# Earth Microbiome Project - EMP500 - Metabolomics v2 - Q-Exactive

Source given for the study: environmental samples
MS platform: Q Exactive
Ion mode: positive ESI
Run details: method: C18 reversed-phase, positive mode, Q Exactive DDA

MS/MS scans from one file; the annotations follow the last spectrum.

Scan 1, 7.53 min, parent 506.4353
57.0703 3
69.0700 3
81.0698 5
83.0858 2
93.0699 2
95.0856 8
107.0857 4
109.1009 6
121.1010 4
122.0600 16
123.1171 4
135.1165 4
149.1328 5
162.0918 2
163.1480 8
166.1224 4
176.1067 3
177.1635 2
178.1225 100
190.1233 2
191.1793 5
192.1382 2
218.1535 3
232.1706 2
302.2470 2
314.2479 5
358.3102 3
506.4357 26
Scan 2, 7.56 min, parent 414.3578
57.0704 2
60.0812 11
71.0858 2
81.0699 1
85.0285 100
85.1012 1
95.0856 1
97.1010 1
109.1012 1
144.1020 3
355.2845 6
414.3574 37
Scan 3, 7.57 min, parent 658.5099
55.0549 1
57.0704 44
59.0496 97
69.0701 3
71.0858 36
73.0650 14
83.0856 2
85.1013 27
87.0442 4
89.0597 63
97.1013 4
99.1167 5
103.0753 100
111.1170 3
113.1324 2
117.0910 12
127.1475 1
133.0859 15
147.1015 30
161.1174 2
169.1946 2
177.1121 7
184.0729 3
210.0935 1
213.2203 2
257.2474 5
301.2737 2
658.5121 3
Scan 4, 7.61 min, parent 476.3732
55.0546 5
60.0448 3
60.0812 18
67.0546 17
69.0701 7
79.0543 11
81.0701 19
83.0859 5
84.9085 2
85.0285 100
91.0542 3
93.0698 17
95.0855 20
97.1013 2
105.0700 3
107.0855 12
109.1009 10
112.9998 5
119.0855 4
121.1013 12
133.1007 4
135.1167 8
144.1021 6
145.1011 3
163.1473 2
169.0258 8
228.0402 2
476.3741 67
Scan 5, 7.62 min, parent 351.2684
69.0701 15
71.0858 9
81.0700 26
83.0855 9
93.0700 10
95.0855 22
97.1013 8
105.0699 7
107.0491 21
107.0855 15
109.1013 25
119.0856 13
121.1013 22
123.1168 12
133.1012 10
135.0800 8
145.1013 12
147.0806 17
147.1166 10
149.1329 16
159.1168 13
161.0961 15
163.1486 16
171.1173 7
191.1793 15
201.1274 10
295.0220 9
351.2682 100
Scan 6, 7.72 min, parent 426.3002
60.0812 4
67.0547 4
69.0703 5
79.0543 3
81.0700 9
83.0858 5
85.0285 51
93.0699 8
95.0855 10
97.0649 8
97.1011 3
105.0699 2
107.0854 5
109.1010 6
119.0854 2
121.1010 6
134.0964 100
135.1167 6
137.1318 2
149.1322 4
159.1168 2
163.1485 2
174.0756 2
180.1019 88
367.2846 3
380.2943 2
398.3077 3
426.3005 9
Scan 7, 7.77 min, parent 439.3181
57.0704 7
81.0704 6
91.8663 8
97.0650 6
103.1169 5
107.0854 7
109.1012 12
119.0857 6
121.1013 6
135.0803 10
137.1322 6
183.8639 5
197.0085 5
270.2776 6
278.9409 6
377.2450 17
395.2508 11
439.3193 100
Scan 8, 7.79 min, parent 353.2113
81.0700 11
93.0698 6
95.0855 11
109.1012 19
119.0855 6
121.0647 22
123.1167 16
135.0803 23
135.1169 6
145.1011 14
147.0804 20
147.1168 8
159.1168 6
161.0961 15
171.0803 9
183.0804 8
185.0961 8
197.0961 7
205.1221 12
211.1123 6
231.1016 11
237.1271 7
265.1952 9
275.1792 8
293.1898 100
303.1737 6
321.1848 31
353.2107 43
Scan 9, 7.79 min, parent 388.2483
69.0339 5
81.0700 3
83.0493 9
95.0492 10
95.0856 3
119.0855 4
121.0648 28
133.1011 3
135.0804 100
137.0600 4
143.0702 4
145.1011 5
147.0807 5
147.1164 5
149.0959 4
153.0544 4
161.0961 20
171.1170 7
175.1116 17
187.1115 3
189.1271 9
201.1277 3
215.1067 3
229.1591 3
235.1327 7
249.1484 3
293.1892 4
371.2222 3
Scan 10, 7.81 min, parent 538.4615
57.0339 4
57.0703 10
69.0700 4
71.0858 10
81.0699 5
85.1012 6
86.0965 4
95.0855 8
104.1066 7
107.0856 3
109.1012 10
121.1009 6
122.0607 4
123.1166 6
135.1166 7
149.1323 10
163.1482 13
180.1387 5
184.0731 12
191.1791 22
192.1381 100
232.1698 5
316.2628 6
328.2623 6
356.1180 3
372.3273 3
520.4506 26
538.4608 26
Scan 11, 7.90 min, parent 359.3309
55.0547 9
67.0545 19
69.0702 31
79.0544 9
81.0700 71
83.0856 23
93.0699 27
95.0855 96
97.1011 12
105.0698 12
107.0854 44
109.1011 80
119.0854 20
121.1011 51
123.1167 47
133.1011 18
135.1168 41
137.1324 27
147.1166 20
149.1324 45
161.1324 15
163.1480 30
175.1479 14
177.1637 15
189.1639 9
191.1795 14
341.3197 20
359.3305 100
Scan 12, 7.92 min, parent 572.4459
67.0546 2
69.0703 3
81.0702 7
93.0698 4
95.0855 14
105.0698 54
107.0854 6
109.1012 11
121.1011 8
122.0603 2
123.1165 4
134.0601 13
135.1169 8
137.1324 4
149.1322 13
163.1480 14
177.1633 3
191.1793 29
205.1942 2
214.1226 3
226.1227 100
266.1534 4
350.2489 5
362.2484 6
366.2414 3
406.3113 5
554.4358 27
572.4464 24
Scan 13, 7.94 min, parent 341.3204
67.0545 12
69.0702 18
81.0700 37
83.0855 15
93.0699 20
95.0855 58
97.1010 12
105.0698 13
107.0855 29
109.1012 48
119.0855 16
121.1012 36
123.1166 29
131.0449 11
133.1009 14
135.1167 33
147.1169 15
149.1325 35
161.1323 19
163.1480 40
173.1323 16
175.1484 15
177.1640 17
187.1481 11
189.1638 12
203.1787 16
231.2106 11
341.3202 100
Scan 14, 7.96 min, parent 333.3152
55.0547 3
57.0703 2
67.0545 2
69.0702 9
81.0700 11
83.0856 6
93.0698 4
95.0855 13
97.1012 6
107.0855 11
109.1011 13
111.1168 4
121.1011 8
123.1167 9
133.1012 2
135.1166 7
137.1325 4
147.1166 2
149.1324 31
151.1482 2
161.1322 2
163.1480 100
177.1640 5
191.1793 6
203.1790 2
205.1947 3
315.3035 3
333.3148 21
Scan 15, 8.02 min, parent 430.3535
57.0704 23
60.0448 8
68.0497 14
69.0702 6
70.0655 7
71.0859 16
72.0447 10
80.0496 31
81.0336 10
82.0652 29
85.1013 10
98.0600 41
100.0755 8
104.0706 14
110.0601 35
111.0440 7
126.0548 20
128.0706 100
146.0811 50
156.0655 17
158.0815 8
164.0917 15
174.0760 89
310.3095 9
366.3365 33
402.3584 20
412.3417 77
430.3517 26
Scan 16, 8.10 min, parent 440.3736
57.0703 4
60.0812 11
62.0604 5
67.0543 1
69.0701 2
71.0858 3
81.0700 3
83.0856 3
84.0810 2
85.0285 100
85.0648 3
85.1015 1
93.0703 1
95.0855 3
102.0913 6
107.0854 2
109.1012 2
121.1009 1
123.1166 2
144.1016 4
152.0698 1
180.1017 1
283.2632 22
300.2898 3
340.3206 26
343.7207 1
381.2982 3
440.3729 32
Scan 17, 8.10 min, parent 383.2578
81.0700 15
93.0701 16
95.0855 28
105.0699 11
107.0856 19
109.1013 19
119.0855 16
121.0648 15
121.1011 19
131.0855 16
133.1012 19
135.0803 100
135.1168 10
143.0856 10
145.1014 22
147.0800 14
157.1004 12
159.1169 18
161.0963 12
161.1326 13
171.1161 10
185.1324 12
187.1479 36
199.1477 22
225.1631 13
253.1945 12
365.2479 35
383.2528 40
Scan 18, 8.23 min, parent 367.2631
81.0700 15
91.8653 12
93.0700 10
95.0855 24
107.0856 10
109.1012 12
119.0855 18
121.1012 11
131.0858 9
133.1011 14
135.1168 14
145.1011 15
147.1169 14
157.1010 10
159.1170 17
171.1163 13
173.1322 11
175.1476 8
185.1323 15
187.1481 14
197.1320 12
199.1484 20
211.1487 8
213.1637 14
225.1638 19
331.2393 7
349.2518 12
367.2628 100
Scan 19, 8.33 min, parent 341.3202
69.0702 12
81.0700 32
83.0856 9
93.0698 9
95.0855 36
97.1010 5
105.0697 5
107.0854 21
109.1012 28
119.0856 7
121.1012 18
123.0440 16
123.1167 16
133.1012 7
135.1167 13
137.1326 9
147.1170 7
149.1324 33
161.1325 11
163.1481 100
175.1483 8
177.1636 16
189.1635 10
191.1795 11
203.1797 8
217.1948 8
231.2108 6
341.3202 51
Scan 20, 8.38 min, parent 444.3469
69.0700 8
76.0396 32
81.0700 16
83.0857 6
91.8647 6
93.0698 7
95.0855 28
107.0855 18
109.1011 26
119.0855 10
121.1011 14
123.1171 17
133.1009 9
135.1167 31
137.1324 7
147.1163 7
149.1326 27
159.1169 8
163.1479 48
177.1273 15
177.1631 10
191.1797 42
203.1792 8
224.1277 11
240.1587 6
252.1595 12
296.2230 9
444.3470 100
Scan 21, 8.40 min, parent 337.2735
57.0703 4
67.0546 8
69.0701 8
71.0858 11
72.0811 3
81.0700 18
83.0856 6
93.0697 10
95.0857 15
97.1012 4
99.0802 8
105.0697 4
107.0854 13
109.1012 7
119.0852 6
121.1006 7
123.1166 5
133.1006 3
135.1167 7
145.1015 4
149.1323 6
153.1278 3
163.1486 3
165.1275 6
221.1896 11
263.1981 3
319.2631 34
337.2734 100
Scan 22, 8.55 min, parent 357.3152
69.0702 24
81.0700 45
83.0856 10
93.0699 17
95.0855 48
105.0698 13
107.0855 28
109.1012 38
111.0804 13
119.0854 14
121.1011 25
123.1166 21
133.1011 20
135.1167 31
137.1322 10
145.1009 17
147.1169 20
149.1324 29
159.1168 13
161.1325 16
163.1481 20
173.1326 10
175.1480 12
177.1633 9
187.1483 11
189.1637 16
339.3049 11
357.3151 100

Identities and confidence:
1 (506.4353): Precursor ion composition C35H56NO+; no structure assigned.
Peaks:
- m/z 506.4357 C35H56NO+ (precursor)
- m/z 314.2479 C21H32NO+
- m/z 191.1793 C14H23+
- m/z 178.1225 C11H16NO+
- m/z 163.1480 C12H19+
- m/z 122.0600 C7H8NO+
- m/z 109.1009 C8H13+
- m/z 107.0857 C8H11+
- m/z 95.0856 C7H11+
- m/z 81.0698 C6H9+
2 (414.3578): [M+H]+ of CAR 17:0, C24H47NO4 (rule-based lipid annotation). Branching and the place of the chain on the backbone are not determined.
Peaks:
- m/z 414.3574 C24H48NO4+ (precursor)
- m/z 355.2845 C21H39O4+ (C3H9N lost)
- m/z 85.0285 C4H5O2+
- m/z 60.0812 C3H10N+
3 (658.5099): Ion C33H72NO11+, likely [M+NH4]+ of C33H68O11; structure open. Class: Organooxygen compounds.
Peaks:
- m/z 658.5121 C33H72NO11+ (precursor)
- m/z 257.2474 C16H33O2+
- m/z 177.1121 C8H17O4+
- m/z 147.1015 C7H15O3+
- m/z 133.0859 C6H13O3+
- m/z 117.0910 C6H13O2+
- m/z 103.0753 C5H11O2+
- m/z 99.1167 C7H15+
- m/z 97.1013 C7H13+
- m/z 89.0597 C4H9O2+
- m/z 87.0442 C4H7O2+
- m/z 85.1013 C6H13+
- m/z 73.0650 C4H9O+
- m/z 71.0858 C5H11+
- m/z 59.0496 C3H7O+
- m/z 57.0704 C4H9+
Chance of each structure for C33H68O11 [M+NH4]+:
- CCCCCCCCCCCCOCCOCCOCCOCCOCCOCCOCCOCCOCCOCCOC: 50%
- CCCCCCCCCCCCOCCOCCCOCCOCCOCCOCCOCCOCCOCCOCCO: 7%
- CCCCCCCCCCCCOCCOCCOCCOCCOCCOCCOCCOCCOCCOCCCO: 3%
- none of these: 40%
4 (476.3732): The ion is C29H50NO4+. Class: Fatty Acyls.
Peaks:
- m/z 476.3741 C29H50NO4+ (precursor)
- m/z 144.1021 C7H14NO2+
- m/z 133.1007 C10H13+
- m/z 119.0855 C9H11+
- m/z 109.1009 C8H13+
- m/z 107.0855 C8H11+
- m/z 95.0855 C7H11+
- m/z 93.0698 C7H9+
- m/z 85.0285 C4H5O2+
- m/z 83.0859 C6H11+
- m/z 81.0701 C6H9+
- m/z 79.0543 C6H7+
- m/z 69.0701 C5H9+
- m/z 67.0546 C5H7+
- m/z 60.0812 C3H10N+
- m/z 55.0546 C4H7+
5 (351.2684): Tentative composition C25H35O+.
Peaks:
- m/z 351.2682 C25H35O+ (precursor)
- m/z 201.1274 C14H17O+
- m/z 191.1793 C14H23+
- m/z 171.1173 C13H15+
- m/z 163.1486 C12H19+
- m/z 161.0961 C11H13O+
- m/z 159.1168 C12H15+
- m/z 147.1166 C11H15+
- m/z 147.0806 C10H11O+
- m/z 145.1013 C11H13+
- m/z 135.0800 C9H11O+
- m/z 133.1012 C10H13+
- m/z 119.0856 C9H11+
- m/z 109.1013 C8H13+
- m/z 107.0855 C8H11+
- m/z 107.0491 C7H7O+
- m/z 105.0699 C8H9+
- m/z 97.1013 C7H13+
- m/z 95.0855 C7H11+
- m/z 93.0700 C7H9+
- m/z 83.0855 C6H11+
- m/z 81.0700 C6H9+
- m/z 71.0858 C5H11+
- m/z 69.0701 C5H9+
6 (426.3002): Ion C27H40NO3+, likely [M+H]+ of C27H39NO3; structure open.
Peaks:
- m/z 426.3005 C27H40NO3+ (precursor)
- m/z 180.1019 C10H14NO2+
- m/z 134.0964 C9H12N+
- m/z 109.1010 C8H13+
- m/z 107.0854 C8H11+
- m/z 97.0649 C6H9O+
- m/z 95.0855 C7H11+
- m/z 93.0699 C7H9+
- m/z 85.0285 C4H5O2+
- m/z 83.0858 C6H11+
- m/z 81.0700 C6H9+
- m/z 69.0703 C5H9+
Chance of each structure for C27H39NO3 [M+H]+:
- Spongidepsin, C#CCCCC1CC(C)CCC(C)CC(C)C(=O)N(C)C(Cc2ccccc2)C(=O)O1: 44%
- none of these: 56%
7 (439.3181): The ion is C27H44NaO3+. This ion alone may not settle the call.
Peaks:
- m/z 439.3193 C27H44NaO3+ (precursor)
- m/z 137.1322 C10H17+
- m/z 135.0803 C9H11O+
- m/z 119.0857 C9H11+
- m/z 109.1012 C8H13+
- m/z 107.0854 C8H11+
- m/z 97.0650 C6H9O+
- m/z 81.0704 C6H9+
- m/z 57.0704 C4H9+
8 (353.2113): The ion is C23H29O3+.
Peaks:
- m/z 353.2107 C23H29O3+ (precursor)
- m/z 321.1848 C22H25O2+ (CH4O lost)
- m/z 303.1737 C22H23O+ (CH6O2 lost)
- m/z 293.1898 C21H25O+ (C2H4O2 lost)
- m/z 275.1792 C21H23+ (C2H6O3 lost)
- m/z 265.1952 C20H25+ (C3H4O3 lost)
- m/z 237.1271 C17H17O+
- m/z 231.1016 C14H15O3+
- m/z 211.1123 C15H15O+
- m/z 205.1221 C13H17O2+
- m/z 197.0961 C14H13O+
- m/z 185.0961 C13H13O+
- m/z 183.0804 C13H11O+
- m/z 171.0803 C12H11O+
- m/z 161.0961 C11H13O+
- m/z 159.1168 C12H15+
- m/z 147.1168 C11H15+
- m/z 147.0804 C10H11O+
- m/z 145.1011 C11H13+
- m/z 135.0803 C9H11O+
- m/z 121.0647 C8H9O+
- m/z 119.0855 C9H11+
- m/z 109.1012 C8H13+
- m/z 95.0855 C7H11+
- m/z 93.0698 C7H9+
- m/z 81.0700 C6H9+
9 (388.2483): The ion is C23H34NO4+.
Peaks:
- m/z 293.1892 C21H25O+ (C2H9NO3 lost)
- m/z 235.1327 C14H19O3+
- m/z 189.1271 C13H17O+
- m/z 175.1116 C12H15O+
- m/z 171.1170 C13H15+
- m/z 161.0961 C11H13O+
- m/z 147.1164 C11H15+
- m/z 147.0807 C10H11O+
- m/z 145.1011 C11H13+
- m/z 135.0804 C9H11O+
- m/z 121.0648 C8H9O+
- m/z 119.0855 C9H11+
- m/z 95.0492 C6H7O+
- m/z 83.0493 C5H7O+
- m/z 69.0339 C4H5O+
10 (538.4615): The ion is C36H60NO2+.
Peaks:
- m/z 538.4608 C36H60NO2+ (precursor)
- m/z 520.4506 C36H58NO+ (H2O lost)
- m/z 328.2623 C22H34NO+
- m/z 316.2628 C21H34NO+
- m/z 232.1698 C15H22NO+
- m/z 192.1381 C12H18NO+
- m/z 191.1791 C14H23+
- m/z 180.1387 C11H18NO+
- m/z 163.1482 C12H19+
- m/z 109.1012 C8H13+
- m/z 104.1066 C5H14NO+
- m/z 95.0855 C7H11+
- m/z 85.1012 C6H13+
- m/z 81.0699 C6H9+
- m/z 71.0858 C5H11+
- m/z 57.0703 C4H9+
11 (359.3309): The ion is C25H43O+.
Peaks:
- m/z 359.3305 C25H43O+ (precursor)
- m/z 341.3197 C25H41+ (H2O lost)
- m/z 191.1795 C14H23+
- m/z 189.1639 C14H21+
- m/z 177.1637 C13H21+
- m/z 175.1479 C13H19+
- m/z 163.1480 C12H19+
- m/z 161.1324 C12H17+
- m/z 147.1166 C11H15+
- m/z 137.1324 C10H17+
- m/z 133.1011 C10H13+
- m/z 119.0854 C9H11+
- m/z 109.1011 C8H13+
- m/z 107.0854 C8H11+
- m/z 105.0698 C8H9+
- m/z 97.1011 C7H13+
- m/z 95.0855 C7H11+
- m/z 93.0699 C7H9+
- m/z 83.0856 C6H11+
- m/z 81.0700 C6H9+
- m/z 79.0544 C6H7+
- m/z 69.0702 C5H9+
- m/z 67.0545 C5H7+
- m/z 55.0547 C4H7+
12 (572.4459): Formula only (level 4): ion C39H58NO2+; adduct uncertain.
Peaks:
- m/z 572.4464 C39H58NO2+ (precursor)
- m/z 554.4358 C39H56NO+ (H2O lost)
- m/z 406.3113 C28H40NO+
- m/z 362.2484 C25H32NO+
- m/z 350.2489 C24H32NO+
- m/z 266.1534 C18H20NO+
- m/z 226.1227 C15H16NO+
- m/z 191.1793 C14H23+
- m/z 163.1480 C12H19+
- m/z 134.0601 C8H8NO+
- m/z 109.1012 C8H13+
- m/z 107.0854 C8H11+
- m/z 105.0698 C8H9+
- m/z 95.0855 C7H11+
- m/z 81.0702 C6H9+
13 (341.3204): The ion is C25H41+.
Peaks:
- m/z 341.3202 C25H41+ (precursor)
- m/z 231.2106 C17H27+
- m/z 203.1787 C15H23+
- m/z 189.1638 C14H21+
- m/z 187.1481 C14H19+
- m/z 177.1640 C13H21+
- m/z 175.1484 C13H19+
- m/z 173.1323 C13H17+
- m/z 163.1480 C12H19+
- m/z 161.1323 C12H17+
- m/z 147.1169 C11H15+
- m/z 133.1009 C10H13+
- m/z 119.0855 C9H11+
- m/z 109.1012 C8H13+
- m/z 107.0855 C8H11+
- m/z 105.0698 C8H9+
- m/z 97.1010 C7H13+
- m/z 95.0855 C7H11+
- m/z 93.0699 C7H9+
- m/z 83.0855 C6H11+
- m/z 81.0700 C6H9+
- m/z 69.0702 C5H9+
- m/z 67.0545 C5H7+
14 (333.3152): The ion is C23H41O+. Class: Prenol lipids.
Peaks:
- m/z 333.3148 C23H41O+ (precursor)
- m/z 191.1793 C14H23+
- m/z 177.1640 C13H21+
- m/z 163.1480 C12H19+
- m/z 109.1011 C8H13+
- m/z 107.0855 C8H11+
- m/z 97.1012 C7H13+
- m/z 95.0855 C7H11+
- m/z 93.0698 C7H9+
- m/z 83.0856 C6H11+
- m/z 81.0700 C6H9+
- m/z 69.0702 C5H9+
15 (430.3535): Ion C24H48NO5+, likely [M+H]+ of C24H47NO5; structure open.
Peaks:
- m/z 430.3517 C24H48NO5+ (precursor)
- m/z 412.3417 C24H46NO4+ (H2O lost)
- m/z 402.3584 C23H48NO4+ (CO lost)
- m/z 366.3365 C23H44NO2+ (CH2O2 + H2O lost)
- m/z 310.3095 C20H40NO+
- m/z 174.0760 C7H12NO4+
- m/z 164.0917 C6H14NO4+
- m/z 158.0815 C7H12NO3+
- m/z 156.0655 C7H10NO3+
- m/z 146.0811 C6H12NO3+
- m/z 128.0706 C6H10NO2+
- m/z 126.0548 C6H8NO2+
- m/z 111.0440 C6H7O2+
- m/z 110.0601 C6H8NO+
- m/z 104.0706 C4H10NO2+
- m/z 100.0755 C5H10NO+
- m/z 98.0600 C5H8NO+
- m/z 85.1013 C6H13+
- m/z 82.0652 C5H8N+
- m/z 81.0336 C5H5O+
- m/z 80.0496 C5H6N+
- m/z 72.0447 C3H6NO+
- m/z 71.0859 C5H11+
- m/z 70.0655 C4H8N+
- m/z 69.0702 C5H9+
- m/z 68.0497 C4H6N+
- m/z 60.0448 C2H6NO+
- m/z 57.0704 C4H9+
16 (440.3736): [M+H]+ of CAR 19:1, C26H49NO4 (rule-based lipid annotation).
Peaks:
- m/z 440.3729 C26H50NO4+ (precursor)
- m/z 340.3206 C21H42NO2+
- m/z 283.2632 C18H35O2+
- m/z 144.1016 C7H14NO2+
- m/z 102.0913 C5H12NO+
- m/z 85.0285 C4H5O2+
- m/z 62.0604 C2H8NO+
- m/z 60.0812 C3H10N+
- m/z 57.0703 C4H9+
17 (383.2578): The ion is C25H35O3+.
Peaks:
- m/z 365.2479 C25H33O2+ (H2O lost)
- m/z 253.1945 C19H25+
- m/z 225.1631 C17H21+
- m/z 199.1477 C15H19+
- m/z 187.1479 C14H19+
- m/z 185.1324 C14H17+
- m/z 171.1161 C13H15+
- m/z 161.1326 C12H17+
- m/z 161.0963 C11H13O+
- m/z 159.1169 C12H15+
- m/z 157.1004 C12H13+
- m/z 147.0800 C10H11O+
- m/z 145.1014 C11H13+
- m/z 143.0856 C11H11+
- m/z 135.0803 C9H11O+
- m/z 133.1012 C10H13+
- m/z 131.0855 C10H11+
- m/z 121.0648 C8H9O+
- m/z 119.0855 C9H11+
- m/z 109.1013 C8H13+
- m/z 107.0856 C8H11+
- m/z 105.0699 C8H9+
- m/z 95.0855 C7H11+
- m/z 93.0701 C7H9+
- m/z 81.0700 C6H9+
18 (367.2631): The ion is C25H35O2+. Class: Prenol lipids.
Peaks:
- m/z 367.2628 C25H35O2+ (precursor)
- m/z 349.2518 C25H33O+ (H2O lost)
- m/z 225.1638 C17H21+
- m/z 213.1637 C16H21+
- m/z 211.1487 C16H19+
- m/z 199.1484 C15H19+
- m/z 197.1320 C15H17+
- m/z 187.1481 C14H19+
- m/z 185.1323 C14H17+
- m/z 175.1476 C13H19+
- m/z 173.1322 C13H17+
- m/z 171.1163 C13H15+
- m/z 159.1170 C12H15+
- m/z 157.1010 C12H13+
- m/z 147.1169 C11H15+
- m/z 145.1011 C11H13+
- m/z 133.1011 C10H13+
- m/z 131.0858 C10H11+
- m/z 119.0855 C9H11+
- m/z 109.1012 C8H13+
- m/z 107.0856 C8H11+
- m/z 95.0855 C7H11+
- m/z 93.0700 C7H9+
- m/z 81.0700 C6H9+
19 (341.3202): The ion is C25H41+.
Peaks:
- m/z 341.3202 C25H41+ (precursor)
- m/z 231.2108 C17H27+
- m/z 217.1948 C16H25+
- m/z 203.1797 C15H23+
- m/z 191.1795 C14H23+
- m/z 189.1635 C14H21+
- m/z 177.1636 C13H21+
- m/z 175.1483 C13H19+
- m/z 163.1481 C12H19+
- m/z 161.1325 C12H17+
- m/z 147.1170 C11H15+
- m/z 137.1326 C10H17+
- m/z 133.1012 C10H13+
- m/z 119.0856 C9H11+
- m/z 109.1012 C8H13+
- m/z 107.0854 C8H11+
- m/z 105.0697 C8H9+
- m/z 97.1010 C7H13+
- m/z 95.0855 C7H11+
- m/z 93.0698 C7H9+
- m/z 83.0856 C6H11+
- m/z 81.0700 C6H9+
- m/z 69.0702 C5H9+
20 (444.3469): Tentative composition C28H46NO3+.
Peaks:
- m/z 444.3470 C28H46NO3+ (precursor)
- m/z 296.2230 C17H30NO3+
- m/z 252.1595 C14H22NO3+
- m/z 240.1587 C13H22NO3+
- m/z 224.1277 C12H18NO3+
- m/z 203.1792 C15H23+
- m/z 191.1797 C14H23+
- m/z 177.1631 C13H21+
- m/z 177.1273 C12H17O+
- m/z 163.1479 C12H19+
- m/z 159.1169 C12H15+
- m/z 147.1163 C11H15+
- m/z 137.1324 C10H17+
- m/z 133.1009 C10H13+
- m/z 119.0855 C9H11+
- m/z 109.1011 C8H13+
- m/z 107.0855 C8H11+
- m/z 95.0855 C7H11+
- m/z 93.0698 C7H9+
- m/z 83.0857 C6H11+
- m/z 81.0700 C6H9+
- m/z 76.0396 C2H6NO2+
- m/z 69.0700 C5H9+
Chance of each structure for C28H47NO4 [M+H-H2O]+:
- CCC1C(O)C2C3CCC(C(C)CCC(=O)NCC(=O)O)C3(C)CCC2C2(C)CCCCC12 (in silico): 8%
- CCC1CC2C3CCC(C(C)CCC(=O)NCC(=O)O)C3(C)CCC2C2(C)CCC(O)CC12: 6%
- none of these: 86%
21 (337.2735): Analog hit: FA 18:2;O | [M+H-H2O]+ | delta +58.0419 | +C3H6O. Ion formula C21H37O3+. The link is tentative.
Peaks:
- m/z 337.2734 C21H37O3+ (precursor)
- m/z 319.2631 C21H35O2+ (H2O lost)
- m/z 221.1896 C15H25O+
- m/z 165.1275 C11H17O+
- m/z 163.1486 C12H19+
- m/z 153.1278 C10H17O+
- m/z 133.1006 C10H13+
- m/z 119.0852 C9H11+
- m/z 109.1012 C8H13+
- m/z 107.0854 C8H11+
- m/z 105.0697 C8H9+
- m/z 99.0802 C6H11O+
- m/z 97.1012 C7H13+
- m/z 95.0857 C7H11+
- m/z 93.0697 C7H9+
- m/z 83.0856 C6H11+
- m/z 81.0700 C6H9+
- m/z 71.0858 C5H11+
- m/z 69.0701 C5H9+
- m/z 67.0546 C5H7+
- m/z 57.0703 C4H9+
22 (357.3152): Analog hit: FA 20:3 | [M+H-H2O]+ | delta +68.0626 | +C5H8. Ion formula C25H41O+. The link is tentative.
Peaks:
- m/z 357.3151 C25H41O+ (precursor)
- m/z 339.3049 C25H39+ (H2O lost)
- m/z 189.1637 C14H21+
- m/z 187.1483 C14H19+
- m/z 177.1633 C13H21+
- m/z 175.1480 C13H19+
- m/z 173.1326 C13H17+
- m/z 163.1481 C12H19+
- m/z 161.1325 C12H17+
- m/z 159.1168 C12H15+
- m/z 147.1169 C11H15+
- m/z 145.1009 C11H13+
- m/z 137.1322 C10H17+
- m/z 133.1011 C10H13+
- m/z 119.0854 C9H11+
- m/z 109.1012 C8H13+
- m/z 107.0855 C8H11+
- m/z 105.0698 C8H9+
- m/z 95.0855 C7H11+
- m/z 93.0699 C7H9+
- m/z 83.0856 C6H11+
- m/z 81.0700 C6H9+
- m/z 69.0702 C5H9+
